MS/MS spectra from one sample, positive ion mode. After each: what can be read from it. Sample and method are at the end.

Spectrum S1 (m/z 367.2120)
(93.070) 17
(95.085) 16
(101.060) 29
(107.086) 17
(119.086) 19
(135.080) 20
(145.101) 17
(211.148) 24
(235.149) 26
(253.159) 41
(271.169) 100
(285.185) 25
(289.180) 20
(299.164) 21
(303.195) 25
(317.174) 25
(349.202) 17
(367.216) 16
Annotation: Ion formula C20H31O6+; adduct and structure open. Eluted at 553 s.
Assigned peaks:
  349.202 C20H29O5+ (H2O lost)
  317.174 C19H25O4+ (CH6O2 lost)
  303.195 C19H27O3+ (CH2O2 + H2O lost)
  299.164 C19H23O3+ (CH8O3 lost)
  289.180 C18H25O3+ (C2H6O3 lost)
  285.185 C19H25O2+ (CH6O4 lost)
  271.169 C18H23O2+ (C2H8O4 lost)
  253.159 C18H21O+
  235.149 C18H19+
  119.086 C9H11+
  107.086 C8H11+
  101.060 C5H9O2+
  95.085 C7H11+
  93.070 C7H9+

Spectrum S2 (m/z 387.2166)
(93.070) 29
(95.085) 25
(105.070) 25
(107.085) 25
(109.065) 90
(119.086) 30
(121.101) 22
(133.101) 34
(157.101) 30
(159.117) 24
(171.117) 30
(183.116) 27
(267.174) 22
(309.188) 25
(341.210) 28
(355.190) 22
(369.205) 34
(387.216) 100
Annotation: Ion formula C23H31O5+; adduct and structure open. Eluted at 555 s.
Assigned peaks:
  387.216 precursor
  369.205 C23H29O4+ (H2O lost)
  355.190 C22H27O4+ (CH4O lost)
  341.210 C22H29O3+ (CH2O2 lost)
  267.174 C19H23O+
  183.116 C14H15+
  171.117 C13H15+
  159.117 C12H15+
  121.101 C9H13+
  119.086 C9H11+
  109.065 C7H9O+
  107.085 C8H11+
  105.070 C8H9+
  95.085 C7H11+
  93.070 C7H9+

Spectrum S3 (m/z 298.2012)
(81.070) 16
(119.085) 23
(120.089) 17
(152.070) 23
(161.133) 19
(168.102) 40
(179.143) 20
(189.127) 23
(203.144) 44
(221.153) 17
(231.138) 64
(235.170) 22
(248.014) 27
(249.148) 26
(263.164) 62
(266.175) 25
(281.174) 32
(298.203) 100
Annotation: Ion formula C16H28NO4+; adduct and structure open. Eluted at 557 s.
Assigned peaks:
  298.203 precursor
  281.174 C16H25O4+ (NH3 lost)
  266.175 C15H24NO3+ (CH4O lost)
  263.164 C16H23O3+ (H2O + NH3 lost)
  249.148 C15H21O3+ (CH7NO lost)
  235.170 C15H23O2+ (CH5NO2 lost)
  231.138 C15H19O2+ (CH9NO2 lost)
  221.153 C14H21O2+ (C2H7NO2 lost)
  203.144 C14H19O+ (C2H9NO3 lost)
  189.127 C13H17O+
  179.143 C12H19O+
  168.102 C9H14NO2+
  161.133 C12H17+
  152.070 C8H10NO2+
  119.085 C9H11+
  81.070 C6H9+

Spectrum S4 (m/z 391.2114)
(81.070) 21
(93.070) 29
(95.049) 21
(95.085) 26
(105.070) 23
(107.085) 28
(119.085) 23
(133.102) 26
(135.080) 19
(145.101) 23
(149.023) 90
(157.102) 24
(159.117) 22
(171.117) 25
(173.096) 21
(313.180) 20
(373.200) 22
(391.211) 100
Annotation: Ion formula C22H31O6+; adduct and structure open. Eluted at 557 s.
Assigned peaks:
  391.211 precursor
  373.200 C22H29O5+ (H2O lost)
  313.180 C20H25O3+ (C2H6O3 lost)
  173.096 C12H13O+
  171.117 C13H15+
  159.117 C12H15+
  149.023 C8H5O3+
  119.085 C9H11+
  107.085 C8H11+
  105.070 C8H9+
  95.085 C7H11+
  95.049 C6H7O+
  93.070 C7H9+
  81.070 C6H9+

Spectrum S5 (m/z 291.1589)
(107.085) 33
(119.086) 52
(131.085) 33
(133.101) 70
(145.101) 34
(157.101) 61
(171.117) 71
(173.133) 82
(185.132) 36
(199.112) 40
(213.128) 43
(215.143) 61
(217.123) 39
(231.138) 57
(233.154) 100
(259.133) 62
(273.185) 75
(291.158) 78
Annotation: Ion formula C17H23O4+; adduct and structure open. Eluted at 558 s.
Assigned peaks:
  291.158 precursor
  259.133 C16H19O3+ (CH4O lost)
  233.154 C15H21O2+ (C2H2O2 lost)
  231.138 C15H19O2+ (C2H4O2 lost)
  217.123 C14H17O2+ (C3H6O2 lost)
  215.143 C15H19O+ (C2H4O3 lost)
  213.128 C15H17O+ (C2H6O3 lost)
  199.112 C14H15O+ (C3H8O3 lost)
  185.132 C14H17+
  173.133 C13H17+
  171.117 C13H15+
  131.085 C10H11+
  119.086 C9H11+
  107.085 C8H11+

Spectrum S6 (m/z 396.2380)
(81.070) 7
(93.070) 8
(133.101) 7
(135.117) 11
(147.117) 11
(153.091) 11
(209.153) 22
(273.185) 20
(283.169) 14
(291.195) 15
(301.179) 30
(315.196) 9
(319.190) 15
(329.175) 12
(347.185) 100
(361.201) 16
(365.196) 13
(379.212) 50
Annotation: C21H34NO6+; most likely C21H30O6 as [M+NH4]+. No structure assigned. Eluted at 560 s.
Assigned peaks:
  379.212 C21H31O6+ (NH3 lost)
  365.196 C20H29O6+ (CH5N lost)
  361.201 C21H29O5+ (H2O + NH3 lost)
  347.185 C20H27O5+ (CH7NO lost)
  329.175 C20H25O4+ (CH9NO2 lost)
  319.190 C19H27O4+ (C2H7NO2 lost)
  315.196 C20H27O3+ (CH7NO3 lost)
  301.179 C19H25O3+ (C2H9NO3 lost)
  291.195 C18H27O3+
  283.169 C19H23O2+
  273.185 C18H25O2+
  209.153 C13H21O2+
  153.091 C9H13O2+
  147.117 C11H15+
  135.117 C10H15+
  93.070 C7H9+
  81.070 C6H9+

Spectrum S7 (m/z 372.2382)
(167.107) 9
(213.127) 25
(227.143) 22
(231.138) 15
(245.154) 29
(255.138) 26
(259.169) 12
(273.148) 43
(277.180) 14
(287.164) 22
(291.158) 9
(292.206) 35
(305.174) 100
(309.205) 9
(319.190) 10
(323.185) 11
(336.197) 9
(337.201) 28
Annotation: C19H34NO6+; most likely C19H30O6 as [M+NH4]+. No structure assigned. Eluted at 560 s.
Assigned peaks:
  337.201 C19H29O5+ (H2O + NH3 lost)
  323.185 C18H27O5+ (CH7NO lost)
  319.190 C19H27O4+ (2 H2O + NH3 lost)
  309.205 C18H29O4+ (CH5NO2 lost)
  305.174 C18H25O4+ (CH9NO2 lost)
  291.158 C17H23O4+ (C2H11NO2 lost)
  287.164 C18H23O3+ (CH11NO3 lost)
  277.180 C17H25O3+ (C2H9NO3 lost)
  273.148 C17H21O3+ (C2H13NO3 lost)
  259.169 C17H23O2+
  255.138 C17H19O2+
  245.154 C16H21O2+
  227.143 C16H19O+
  167.107 C10H15O2+

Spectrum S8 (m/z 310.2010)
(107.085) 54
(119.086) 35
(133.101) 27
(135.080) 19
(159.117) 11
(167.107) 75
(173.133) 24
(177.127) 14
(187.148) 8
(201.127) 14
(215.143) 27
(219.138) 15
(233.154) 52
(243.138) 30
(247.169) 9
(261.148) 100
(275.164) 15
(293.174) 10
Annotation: Ion formula C17H28NO4+; adduct and structure open. Eluted at 561 s.
Assigned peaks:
  293.174 C17H25O4+ (NH3 lost)
  275.164 C17H23O3+ (H2O + NH3 lost)
  261.148 C16H21O3+ (CH7NO lost)
  247.169 C16H23O2+ (CH5NO2 lost)
  243.138 C16H19O2+ (CH9NO2 lost)
  233.154 C15H21O2+ (C2H7NO2 lost)
  219.138 C14H19O2+ (C3H9NO2 lost)
  215.143 C15H19O+ (C2H9NO3 lost)
  201.127 C14H17O+
  187.148 C14H19+
  177.127 C12H17O+
  173.133 C13H17+
  167.107 C10H15O2+
  159.117 C12H15+
  119.086 C9H11+
  107.085 C8H11+

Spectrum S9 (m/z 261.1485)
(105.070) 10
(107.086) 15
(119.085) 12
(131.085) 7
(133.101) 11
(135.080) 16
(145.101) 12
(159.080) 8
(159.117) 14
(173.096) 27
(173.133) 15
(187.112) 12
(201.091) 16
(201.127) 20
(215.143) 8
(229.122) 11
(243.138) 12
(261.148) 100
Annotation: Ion formula C16H21O3+; adduct and structure open. Possibly an in-source product of S8. Eluted at 561 s.
Assigned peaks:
  261.148 precursor
  243.138 C16H19O2+ (H2O lost)
  229.122 C15H17O2+ (CH4O lost)
  215.143 C15H19O+ (CH2O2 lost)
  201.127 C14H17O+ (C2H4O2 lost)
  201.091 C13H13O2+ (C3H8O lost)
  187.112 C13H15O+ (C3H6O2 lost)
  173.133 C13H17+ (C3H4O3 lost)
  173.096 C12H13O+ (C4H8O2 lost)
  159.117 C12H15+
  159.080 C11H11O+
  131.085 C10H11+
  119.085 C9H11+
  107.086 C8H11+
  105.070 C8H9+

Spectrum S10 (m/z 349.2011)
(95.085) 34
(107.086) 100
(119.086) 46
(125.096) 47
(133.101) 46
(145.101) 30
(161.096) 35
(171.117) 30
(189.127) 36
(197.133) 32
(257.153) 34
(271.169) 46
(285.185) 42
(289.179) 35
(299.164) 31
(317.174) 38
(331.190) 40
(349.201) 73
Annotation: Ion formula C20H29O5+; adduct and structure open. Eluted at 561 s.
Assigned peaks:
  349.201 precursor
  331.190 C20H27O4+ (H2O lost)
  317.174 C19H25O4+ (CH4O lost)
  299.164 C19H23O3+ (CH6O2 lost)
  289.179 C18H25O3+ (C2H4O2 lost)
  285.185 C19H25O2+ (CH2O2 + H2O lost)
  271.169 C18H23O2+ (C2H6O3 lost)
  257.153 C17H21O2+ (C3H8O3 lost)
  197.133 C15H17+
  189.127 C13H17O+
  171.117 C13H15+
  161.096 C11H13O+
  125.096 C8H13O+
  119.086 C9H11+
  107.086 C8H11+
  95.085 C7H11+

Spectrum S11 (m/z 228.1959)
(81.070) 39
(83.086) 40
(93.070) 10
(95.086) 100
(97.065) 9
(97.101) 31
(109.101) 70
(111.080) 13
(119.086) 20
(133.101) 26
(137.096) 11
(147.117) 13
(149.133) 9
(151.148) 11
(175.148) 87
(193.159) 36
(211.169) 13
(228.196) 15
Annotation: Ion formula C13H26NO2+; adduct and structure open. Likely class: Fatty Acyls. Eluted at 562 s.
Assigned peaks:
  228.196 precursor
  211.169 C13H23O2+ (NH3 lost)
  193.159 C13H21O+ (H2O + NH3 lost)
  175.148 C13H19+ (2 H2O + NH3 lost)
  151.148 C11H19+ (C2H7NO2 lost)
  149.133 C11H17+ (C2H9NO2 lost)
  147.117 C11H15+ (C2H11NO2 lost)
  119.086 C9H11+
  111.080 C7H11O+
  109.101 C8H13+
  97.101 C7H13+
  97.065 C6H9O+
  95.086 C7H11+
  93.070 C7H9+
  83.086 C6H11+
  81.070 C6H9+

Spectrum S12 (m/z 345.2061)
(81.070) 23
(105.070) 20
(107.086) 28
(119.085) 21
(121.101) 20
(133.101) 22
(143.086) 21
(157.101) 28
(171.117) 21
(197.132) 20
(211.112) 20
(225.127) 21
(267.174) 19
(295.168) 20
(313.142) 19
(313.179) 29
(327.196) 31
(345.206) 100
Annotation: Ion formula C21H29O4+; adduct and structure open. Eluted at 562 s.
Assigned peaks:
  345.206 precursor
  327.196 C21H27O3+ (H2O lost)
  313.179 C20H25O3+ (CH4O lost)
  295.168 C20H23O2+ (CH6O2 lost)
  267.174 C19H23O+ (C2H6O3 lost)
  225.127 C16H17O+
  211.112 C15H15O+
  197.132 C15H17+
  171.117 C13H15+
  143.086 C11H11+
  121.101 C9H13+
  119.085 C9H11+
  107.086 C8H11+
  105.070 C8H9+
  81.070 C6H9+

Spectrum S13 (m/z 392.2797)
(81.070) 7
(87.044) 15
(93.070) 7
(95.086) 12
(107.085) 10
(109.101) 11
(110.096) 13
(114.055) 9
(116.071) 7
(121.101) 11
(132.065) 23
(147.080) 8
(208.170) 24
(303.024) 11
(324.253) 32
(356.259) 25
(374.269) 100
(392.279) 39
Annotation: Ion formula C23H38NO4+; adduct and structure open. Eluted at 563 s.
Assigned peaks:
  392.279 precursor
  374.269 C23H36NO3+ (H2O lost)
  356.259 C23H34NO2+ (2 H2O lost)
  324.253 C19H34NO3+ (C4H4O lost)
  208.170 C13H22NO+
  147.080 C10H11O+
  132.065 C5H10NO3+
  121.101 C9H13+
  116.071 C5H10NO2+
  114.055 C5H8NO2+
  110.096 C7H12N+
  109.101 C8H13+
  107.085 C8H11+
  95.086 C7H11+
  93.070 C7H9+
  87.044 C4H7O2+
  81.070 C6H9+

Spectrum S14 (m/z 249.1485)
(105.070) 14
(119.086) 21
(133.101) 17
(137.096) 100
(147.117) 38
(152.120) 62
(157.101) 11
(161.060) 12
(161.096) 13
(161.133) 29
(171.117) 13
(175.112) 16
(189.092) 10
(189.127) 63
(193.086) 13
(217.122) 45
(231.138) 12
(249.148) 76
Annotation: Ion formula C15H21O3+; adduct and structure open. Eluted at 564 s.
Assigned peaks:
  249.148 precursor
  231.138 C15H19O2+ (H2O lost)
  217.122 C14H17O2+ (CH4O lost)
  193.086 C11H13O3+ (C4H8 lost)
  189.127 C13H17O+ (C2H4O2 lost)
  189.092 C12H13O2+ (C3H8O lost)
  175.112 C12H15O+ (C3H6O2 lost)
  171.117 C13H15+ (C2H6O3 lost)
  161.133 C12H17+ (C3H4O3 lost)
  161.096 C11H13O+ (C4H8O2 lost)
  161.060 C10H9O2+ (C5H12O lost)
  147.117 C11H15+
  137.096 C9H13O+
  119.086 C9H11+
  105.070 C8H9+

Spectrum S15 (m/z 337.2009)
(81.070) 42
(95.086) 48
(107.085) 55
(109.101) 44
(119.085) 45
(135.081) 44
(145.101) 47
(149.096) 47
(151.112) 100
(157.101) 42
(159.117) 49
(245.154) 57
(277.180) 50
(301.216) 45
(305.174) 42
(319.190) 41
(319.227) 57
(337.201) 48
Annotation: Ion formula C19H29O5+; adduct and structure open. Eluted at 565 s.
Assigned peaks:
  337.201 precursor
  319.190 C19H27O4+ (H2O lost)
  305.174 C18H25O4+ (CH4O lost)
  277.180 C17H25O3+ (C2H4O2 lost)
  245.154 C16H21O2+ (C3H8O3 lost)
  159.117 C12H15+
  151.112 C10H15O+
  149.096 C10H13O+
  119.085 C9H11+
  109.101 C8H13+
  107.085 C8H11+
  95.086 C7H11+
  81.070 C6H9+

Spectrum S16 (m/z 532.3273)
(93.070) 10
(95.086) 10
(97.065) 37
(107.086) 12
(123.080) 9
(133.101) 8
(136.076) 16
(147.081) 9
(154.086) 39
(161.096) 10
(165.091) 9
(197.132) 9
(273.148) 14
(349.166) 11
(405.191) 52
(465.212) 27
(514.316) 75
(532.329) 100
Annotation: Best ion formula, uncertain: C30H46NO7+. Eluted at 566 s.
Assigned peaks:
  532.329 precursor
  514.316 C30H44NO6+ (H2O lost)
  405.191 C22H29O7+
  349.166 C19H25O6+
  273.148 C17H21O3+
  197.132 C15H17+
  165.091 C10H13O2+
  161.096 C11H13O+
  154.086 C8H12NO2+
  147.081 C10H11O+
  136.076 C8H10NO+
  123.080 C8H11O+
  107.086 C8H11+
  97.065 C6H9O+
  95.086 C7H11+
  93.070 C7H9+

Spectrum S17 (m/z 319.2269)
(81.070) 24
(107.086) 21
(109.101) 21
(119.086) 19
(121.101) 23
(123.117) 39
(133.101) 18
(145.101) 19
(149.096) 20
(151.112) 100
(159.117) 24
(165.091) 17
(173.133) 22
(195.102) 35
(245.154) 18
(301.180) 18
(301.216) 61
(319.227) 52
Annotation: Ion formula C20H31O3+; adduct and structure open. Eluted at 567 s.
Assigned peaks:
  319.227 precursor
  301.216 C20H29O2+ (H2O lost)
  245.154 C16H21O2+ (C4H10O lost)
  195.102 C11H15O3+
  173.133 C13H17+
  165.091 C10H13O2+
  159.117 C12H15+
  151.112 C10H15O+
  149.096 C10H13O+
  123.117 C9H15+
  121.101 C9H13+
  119.086 C9H11+
  109.101 C8H13+
  107.086 C8H11+
  81.070 C6H9+

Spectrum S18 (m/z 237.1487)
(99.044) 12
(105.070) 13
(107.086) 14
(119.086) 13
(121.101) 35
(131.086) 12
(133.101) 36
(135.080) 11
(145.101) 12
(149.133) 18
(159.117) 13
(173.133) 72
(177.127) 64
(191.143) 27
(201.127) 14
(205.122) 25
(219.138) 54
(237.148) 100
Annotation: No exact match. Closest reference: Damsin, C=C1C(=O)OC2C1CCC(C)C1CCC(=O)C12C ([M+H]+ 249.1485), shifted by -12.0000 (-C). So [M+H]+ of C14H20O3. Treat the relationship as a lead only. Eluted at 567 s.
Assigned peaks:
  237.148 precursor
  219.138 C14H19O2+ (H2O lost)
  201.127 C14H17O+ (2 H2O lost)
  191.143 C13H19O+ (CH2O2 lost)
  177.127 C12H17O+ (C2H4O2 lost)
  173.133 C13H17+ (CH2O2 + H2O lost)
  159.117 C12H15+ (C2H6O3 lost)
  149.133 C11H17+ (C3H4O3 lost)
  131.086 C10H11+
  121.101 C9H13+
  119.086 C9H11+
  107.086 C8H11+
  105.070 C8H9+

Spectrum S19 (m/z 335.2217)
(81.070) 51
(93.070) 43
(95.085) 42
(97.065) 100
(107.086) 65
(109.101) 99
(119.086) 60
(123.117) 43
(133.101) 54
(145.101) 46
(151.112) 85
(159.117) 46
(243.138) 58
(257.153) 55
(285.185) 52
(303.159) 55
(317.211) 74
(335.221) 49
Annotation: Ion formula C20H31O4+; adduct and structure open. Eluted at 568 s.
Assigned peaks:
  335.221 precursor
  317.211 C20H29O3+ (H2O lost)
  285.185 C19H25O2+ (CH6O2 lost)
  257.153 C17H21O2+ (C3H10O2 lost)
  159.117 C12H15+
  151.112 C10H15O+
  123.117 C9H15+
  119.086 C9H11+
  109.101 C8H13+
  107.086 C8H11+
  97.065 C6H9O+
  95.085 C7H11+
  93.070 C7H9+
  81.070 C6H9+

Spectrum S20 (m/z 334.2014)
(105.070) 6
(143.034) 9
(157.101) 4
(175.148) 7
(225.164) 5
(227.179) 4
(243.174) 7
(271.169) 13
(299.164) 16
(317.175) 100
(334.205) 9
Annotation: C19H28NO4+; most likely C19H24O4 as [M+NH4]+. No structure assigned. Eluted at 571 s.
Assigned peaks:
  334.205 precursor
  317.175 C19H25O4+ (NH3 lost)
  299.164 C19H23O3+ (H2O + NH3 lost)
  271.169 C18H23O2+ (CH5NO2 lost)
  243.174 C17H23O+ (C2H5NO3 lost)
  227.179 C17H23+
  225.164 C17H21+
  175.148 C13H19+
  143.034 C6H7O4+
  105.070 C8H9+

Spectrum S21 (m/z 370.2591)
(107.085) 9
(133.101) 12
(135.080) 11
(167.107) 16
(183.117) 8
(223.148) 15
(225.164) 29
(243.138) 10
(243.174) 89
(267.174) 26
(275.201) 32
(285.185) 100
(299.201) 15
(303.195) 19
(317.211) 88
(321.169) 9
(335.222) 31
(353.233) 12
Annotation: Ion formula C20H36NO5+; adduct and structure open. Eluted at 572 s.
Assigned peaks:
  353.233 C20H33O5+ (NH3 lost)
  335.222 C20H31O4+ (H2O + NH3 lost)
  317.211 C20H29O3+ (2 H2O + NH3 lost)
  303.195 C19H27O3+ (CH9NO2 lost)
  299.201 C20H27O2+ (H9NO3 lost)
  285.185 C19H25O2+ (CH11NO3 lost)
  275.201 C18H27O2+ (C2H9NO3 lost)
  267.174 C19H23O+
  243.174 C17H23O+
  225.164 C17H21+
  223.148 C17H19+
  183.117 C14H15+
  167.107 C10H15O2+
  107.085 C8H11+

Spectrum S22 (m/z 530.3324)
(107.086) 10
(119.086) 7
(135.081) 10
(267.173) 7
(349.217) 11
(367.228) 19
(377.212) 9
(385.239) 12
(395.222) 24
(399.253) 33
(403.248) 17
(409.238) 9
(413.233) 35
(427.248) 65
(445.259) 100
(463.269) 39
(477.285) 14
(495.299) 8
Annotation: C27H48NO9+; most likely C27H44O9 as [M+NH4]+. No structure assigned. Eluted at 572 s.
Assigned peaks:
  477.285 C27H41O7+ (2 H2O + NH3 lost)
  463.269 C26H39O7+ (CH9NO2 lost)
  445.259 C26H37O6+ (CH11NO3 lost)
  427.248 C26H35O5+
  413.233 C25H33O5+
  403.248 C24H35O5+
  399.253 C25H35O4+
  385.239 C24H33O4+
  367.228 C24H31O3+
  119.086 C9H11+
  107.086 C8H11+

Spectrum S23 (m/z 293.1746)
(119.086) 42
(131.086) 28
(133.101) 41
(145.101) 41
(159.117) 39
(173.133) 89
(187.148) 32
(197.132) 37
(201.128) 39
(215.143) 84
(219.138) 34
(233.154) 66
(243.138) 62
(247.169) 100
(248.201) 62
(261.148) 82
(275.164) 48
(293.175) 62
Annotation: Ion formula C17H25O4+; adduct and structure open. Eluted at 573 s.
Assigned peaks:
  293.175 precursor
  275.164 C17H23O3+ (H2O lost)
  261.148 C16H21O3+ (CH4O lost)
  247.169 C16H23O2+ (CH2O2 lost)
  243.138 C16H19O2+ (CH6O2 lost)
  233.154 C15H21O2+ (C2H4O2 lost)
  219.138 C14H19O2+ (C3H6O2 lost)
  215.143 C15H19O+ (C2H6O3 lost)
  201.128 C14H17O+ (C3H8O3 lost)
  197.132 C15H17+ (C2H8O4 lost)
  187.148 C14H19+
  173.133 C13H17+
  159.117 C12H15+
  131.086 C10H11+
  119.086 C9H11+

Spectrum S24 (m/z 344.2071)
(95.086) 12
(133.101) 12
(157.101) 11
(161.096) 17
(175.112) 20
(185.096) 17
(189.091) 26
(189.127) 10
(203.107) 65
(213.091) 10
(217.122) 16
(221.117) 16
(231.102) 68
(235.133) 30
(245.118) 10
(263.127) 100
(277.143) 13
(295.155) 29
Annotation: C17H30NO6+; most likely C17H26O6 as [M+NH4]+. No structure assigned. Eluted at 574 s.
Assigned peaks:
  295.155 C16H23O5+ (CH7NO lost)
  277.143 C16H21O4+ (CH9NO2 lost)
  263.127 C15H19O4+ (C2H11NO2 lost)
  245.118 C15H17O3+ (C2H13NO3 lost)
  235.133 C14H19O3+
  231.102 C14H15O3+
  217.122 C14H17O2+
  213.091 C14H13O2+
  189.127 C13H17O+
  189.091 C12H13O2+
  185.096 C13H13O+
  175.112 C12H15O+
  161.096 C11H13O+
  95.086 C7H11+

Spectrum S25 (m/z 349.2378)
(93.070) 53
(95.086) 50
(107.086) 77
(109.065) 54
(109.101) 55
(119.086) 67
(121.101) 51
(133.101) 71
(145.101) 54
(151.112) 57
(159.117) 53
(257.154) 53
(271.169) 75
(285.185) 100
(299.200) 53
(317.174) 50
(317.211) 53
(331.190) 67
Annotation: Ion formula C21H33O4+; adduct and structure open. Eluted at 575 s.
Assigned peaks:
  317.211 C20H29O3+ (CH4O lost)
  299.200 C20H27O2+ (CH6O2 lost)
  285.185 C19H25O2+ (C2H8O2 lost)
  271.169 C18H23O2+ (C3H10O2 lost)
  159.117 C12H15+
  151.112 C10H15O+
  121.101 C9H13+
  119.086 C9H11+
  109.101 C8H13+
  109.065 C7H9O+
  107.086 C8H11+
  95.086 C7H11+
  93.070 C7H9+

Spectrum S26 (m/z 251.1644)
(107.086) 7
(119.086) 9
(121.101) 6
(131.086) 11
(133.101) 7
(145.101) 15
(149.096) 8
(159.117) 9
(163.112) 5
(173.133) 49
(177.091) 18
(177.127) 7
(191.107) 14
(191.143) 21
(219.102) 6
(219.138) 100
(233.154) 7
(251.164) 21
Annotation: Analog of Methyl jasmonate (CCC=CCC1C(=O)CCC1CC(=O)OC); mass difference +26.0157, +C2H2. Likely C15H22O3, observed as [M+H]+. Probably C2H2 more (two carbons and a double bond); the site is not known. The scaffold is a hypothesis. Eluted at 575 s.
Assigned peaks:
  251.164 precursor
  233.154 C15H21O2+ (H2O lost)
  219.138 C14H19O2+ (CH4O lost)
  191.143 C13H19O+ (C2H4O2 lost)
  191.107 C12H15O2+ (C3H8O lost)
  177.127 C12H17O+ (C3H6O2 lost)
  177.091 C11H13O2+ (C4H10O lost)
  173.133 C13H17+ (C2H6O3 lost)
  159.117 C12H15+ (C3H8O3 lost)
  149.096 C10H13O+
  131.086 C10H11+
  121.101 C9H13+
  119.086 C9H11+
  107.086 C8H11+

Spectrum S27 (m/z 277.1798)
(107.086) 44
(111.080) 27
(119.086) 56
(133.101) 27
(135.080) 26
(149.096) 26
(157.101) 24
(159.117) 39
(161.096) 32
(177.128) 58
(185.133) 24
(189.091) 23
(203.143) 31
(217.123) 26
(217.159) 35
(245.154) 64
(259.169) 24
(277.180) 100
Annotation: Ion formula C17H25O3+; adduct and structure open. Eluted at 576 s.
Assigned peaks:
  277.180 precursor
  259.169 C17H23O2+ (H2O lost)
  245.154 C16H21O2+ (CH4O lost)
  217.159 C15H21O+ (C2H4O2 lost)
  217.123 C14H17O2+ (C3H8O lost)
  203.143 C14H19O+ (C3H6O2 lost)
  189.091 C12H13O2+ (C5H12O lost)
  185.133 C14H17+ (C3H8O3 lost)
  177.128 C12H17O+
  161.096 C11H13O+
  159.117 C12H15+
  149.096 C10H13O+
  119.086 C9H11+
  111.080 C7H11O+
  107.086 C8H11+

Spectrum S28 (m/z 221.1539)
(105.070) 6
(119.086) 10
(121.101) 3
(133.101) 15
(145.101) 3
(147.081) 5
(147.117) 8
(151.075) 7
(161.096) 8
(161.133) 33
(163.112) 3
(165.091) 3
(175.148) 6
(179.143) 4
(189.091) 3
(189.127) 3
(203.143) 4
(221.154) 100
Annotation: Ion formula C14H21O2+; adduct and structure open. Eluted at 577 s.
Assigned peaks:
  221.154 precursor
  203.143 C14H19O+ (H2O lost)
  189.127 C13H17O+ (CH4O lost)
  179.143 C12H19O+ (C2H2O lost)
  175.148 C13H19+ (CH2O2 lost)
  165.091 C10H13O2+ (C4H8 lost)
  163.112 C11H15O+ (C3H6O lost)
  161.133 C12H17+ (C2H4O2 lost)
  161.096 C11H13O+ (C3H8O lost)
  151.075 C9H11O2+ (C5H10 lost)
  147.117 C11H15+ (C3H6O2 lost)
  147.081 C10H11O+ (C4H10O lost)
  121.101 C9H13+
  119.086 C9H11+
  105.070 C8H9+

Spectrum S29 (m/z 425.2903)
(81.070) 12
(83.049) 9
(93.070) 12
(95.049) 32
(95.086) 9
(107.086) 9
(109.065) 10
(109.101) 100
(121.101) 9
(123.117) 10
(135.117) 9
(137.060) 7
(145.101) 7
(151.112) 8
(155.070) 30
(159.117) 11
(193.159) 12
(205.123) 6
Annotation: Ion formula C24H41O6+; adduct and structure open. Eluted at 578 s.
Assigned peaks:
  205.123 C13H17O2+
  193.159 C13H21O+
  159.117 C12H15+
  155.070 C8H11O3+
  151.112 C10H15O+
  137.060 C8H9O2+
  135.117 C10H15+
  123.117 C9H15+
  121.101 C9H13+
  109.101 C8H13+
  109.065 C7H9O+
  107.086 C8H11+
  95.086 C7H11+
  95.049 C6H7O+
  93.070 C7H9+
  83.049 C5H7O+
  81.070 C6H9+

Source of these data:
Source given for the study: environmental samples
Instrument: Q Exactive
Preparation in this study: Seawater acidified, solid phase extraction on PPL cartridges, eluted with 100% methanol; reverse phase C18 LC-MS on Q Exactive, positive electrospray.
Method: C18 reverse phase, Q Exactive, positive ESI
Extract: solid phase extraction (PPL), methanol
Material: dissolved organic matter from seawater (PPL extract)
Project: Lab ETNP 2017 and 2018
Repository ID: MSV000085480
